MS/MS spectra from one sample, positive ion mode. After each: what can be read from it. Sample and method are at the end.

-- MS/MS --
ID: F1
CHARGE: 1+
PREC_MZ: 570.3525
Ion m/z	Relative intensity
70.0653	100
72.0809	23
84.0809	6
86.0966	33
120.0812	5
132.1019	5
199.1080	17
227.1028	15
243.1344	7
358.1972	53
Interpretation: C27H48N5O8+; most likely C27H47N5O8 as [M+H]+. No structure assigned. Confidence 0.99. Elutes at 4.4 min.
Assigned peaks: 70.0653 C4H8N+; 72.0809 C4H10N+; 84.0809 C5H10N+; 86.0966 C5H12N+; 120.0812 C8H10N+; 132.1019 C6H14NO2+; 199.1080 C9H15N2O3+; 227.1028 C10H15N2O4+; 243.1344 C11H19N2O4+; 358.1972 C16H28N3O6+

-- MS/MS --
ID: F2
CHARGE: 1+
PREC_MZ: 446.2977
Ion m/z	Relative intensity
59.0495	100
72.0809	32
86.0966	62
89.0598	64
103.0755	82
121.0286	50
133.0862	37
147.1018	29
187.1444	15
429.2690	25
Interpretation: Ion formula C19H44NO10+; adduct and structure open. Class: Organooxygen compounds. Confidence 1.00. Elutes at 4.4 min.
Assigned peaks: 59.0495 C3H7O+; 89.0598 C4H9O2+; 103.0755 C5H11O2+; 121.0286 C7H5O2+; 133.0862 C6H13O3+; 147.1018 C7H15O3+; 429.2690 C19H41O10+ (loss of NH3)

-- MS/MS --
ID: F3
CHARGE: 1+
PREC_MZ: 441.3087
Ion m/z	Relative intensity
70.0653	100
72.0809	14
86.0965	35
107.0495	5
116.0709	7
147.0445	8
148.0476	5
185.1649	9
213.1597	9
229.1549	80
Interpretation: C22H41N4O5+; most likely C22H40N4O5 as [M+H]+. No structure assigned. Class: Polypeptides. Confidence 0.99. Elutes at 4.4 min.
Assigned peaks: 70.0653 C4H8N+; 72.0809 C4H10N+; 86.0965 C5H12N+; 107.0495 C7H7O+; 116.0709 C5H10NO2+; 147.0445 C9H7O2+; 185.1649 C10H21N2O+; 213.1597 C11H21N2O2+; 229.1549 C11H21N2O3+

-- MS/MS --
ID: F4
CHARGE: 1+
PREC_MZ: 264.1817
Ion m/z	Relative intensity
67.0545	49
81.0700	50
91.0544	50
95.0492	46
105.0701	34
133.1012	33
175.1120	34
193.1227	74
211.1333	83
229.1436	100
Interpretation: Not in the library, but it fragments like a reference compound (NC(CCCCCC(=O)O)CCCCC(=O)O) offset by +18.0106 = +H2O. (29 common, 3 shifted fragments) That gives C12H26NO5+. Likely change: water added: a hydrated form, or a less dehydrated ion of the same compound. The formula is firmer than the structure. Elutes at 4.4 min.
Assigned peaks: 67.0545 C5H7+; 81.0700 C6H9+; 91.0544 C7H7+; 95.0492 C6H7O+; 105.0701 C8H9+; 133.1012 C10H13+; 175.1120 C12H15O+ (loss of H11NO4); 193.1227 C12H17O2+ (loss of H9NO3); 211.1333 C12H19O3+ (loss of 2 H2O + NH3); 229.1436 C12H21O4+ (loss of H2O + NH3)

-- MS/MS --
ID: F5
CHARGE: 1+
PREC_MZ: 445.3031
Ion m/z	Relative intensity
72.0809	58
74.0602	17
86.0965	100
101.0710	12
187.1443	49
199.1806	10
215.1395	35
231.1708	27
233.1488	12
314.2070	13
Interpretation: C21H41N4O6+; most likely C21H40N4O6 as [M+H]+. No structure assigned. Confidence 0.93. Elutes at 4.4 min.
Assigned peaks: 72.0809 C4H10N+; 74.0602 C3H8NO+; 86.0965 C5H12N+; 101.0710 C4H9N2O+; 187.1443 C9H19N2O2+; 199.1806 C11H23N2O+; 215.1395 C10H19N2O3+; 231.1708 C11H23N2O3+; 233.1488 C10H21N2O4+; 314.2070 C15H28N3O4+

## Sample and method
Species: Mus musculus
Acquired on: Q Exactive
Title: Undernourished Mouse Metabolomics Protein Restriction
